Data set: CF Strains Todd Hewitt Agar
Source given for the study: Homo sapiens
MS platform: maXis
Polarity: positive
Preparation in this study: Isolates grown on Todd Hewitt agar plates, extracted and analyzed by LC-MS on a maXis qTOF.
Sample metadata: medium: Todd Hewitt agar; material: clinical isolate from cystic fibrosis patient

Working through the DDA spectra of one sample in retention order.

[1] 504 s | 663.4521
[70.0980, 62] [102.1289, 63] [150.1338, 60] [175.0320, 55] [176.8302, 60] [237.1139, 93] [284.1519, 73] [295.1093, 56] [320.8820, 71] [331.2196, 55] [331.2450, 68] [333.1432, 148] [351.2045, 53] [353.2740, 58] [383.1423, 53] [C22H24O4P+] [384.1375, 106] [414.2747, 54] [414.9713, 66] [426.3133, 58] [439.2064, 149] [439.2697, 62] [441.2077, 78] [495.2652, 789] [C30H40O4P+] [496.2706, 190] [497.2767, 108] [C30H42O4P+] [519.2672, 110] [520.2702, 106] [545.2744, 57] [551.3271, 1000] [C34H48O4P+] [552.3270, 255] [553.3398, 79] [C34H50O4P+] [600.3437, 55] [607.3922, 281] [C38H56O4P+ loss of C4H8] [608.3922, 224] [609.3955, 97] [619.6829, 59]
Interpretation: Level 3: C42H63O4P | [M+H]+ | Tris(2,4-di-tert-butylphenyl)phosphate or isomer | CC(C)(C)c1ccc(OP(=O)(Oc2ccc(C(C)(C)C)cc2C(C)(C)C)Oc2ccc(C(C)(C)C)cc2C(C)(C)C)c(C(C)(C)C)c1. Class: Organic acids and derivatives > Organic phosphoric acids and derivatives.

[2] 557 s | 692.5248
[85.0670, 743] [97.1007, 571] [C7H13+] [115.0865, 953] [117.0928, 1000] [147.9089, 533] [163.1106, 657] [C11H15O+] [214.1552, 552] [221.2206, 810] [231.8172, 533] [239.2411, 552] [243.1451, 543] [249.1205, 533] [262.1670, 638] [273.1822, 648] [C18H25O2+] [277.2153, 562] [C18H29O2+] [282.2858, 762] [308.1494, 610] [C16H22NO5+] [309.1273, 524] [331.2132, 838] [333.1529, 533] [381.3048, 876] [420.9054, 581] [425.1289, 591] [455.3816, 514] [495.2676, 657] [496.2679, 543] [523.4901, 543] [535.3165, 533] [550.4845, 514] [C34H64NO4+] [551.5036, 819] [C35H67O4+] [577.2743, 543] [578.5359, 648] [622.4294, 571] [629.4366, 581] [689.4268, 552] [690.5824, 524]
Interpretation: Level 3: PE 32:0 | C37H74NO8P | [M+H]+.

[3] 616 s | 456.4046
[106.9581, 74] [118.0908, 88] [123.1183, 103] [124.1172, 117] [135.1139, 89] [135.1347, 98] [142.1225, 1000] [C8H16NO+] [143.1273, 64] [157.0466, 70] [158.1572, 101] [174.1503, 117] [176.0668, 112] [224.1156, 110] [241.1713, 77] [262.8464, 113] [283.2645, 476] [C18H35O2+] [284.2261, 117] [284.2663, 107] [287.0719, 79] [309.2215, 105] [337.1693, 86] [355.2177, 98] [356.3172, 84] [C21H42NO3+] [356.8528, 91] [382.3209, 65] [397.3846, 117] [411.2868, 91] [413.2629, 76] [415.3054, 65] [420.3099, 79] [425.3419, 77] [437.7178, 88] [453.3694, 96] [454.3172, 119] [454.3611, 82] [454.5545, 98]
Interpretation: The ion is C27H54NO4+.
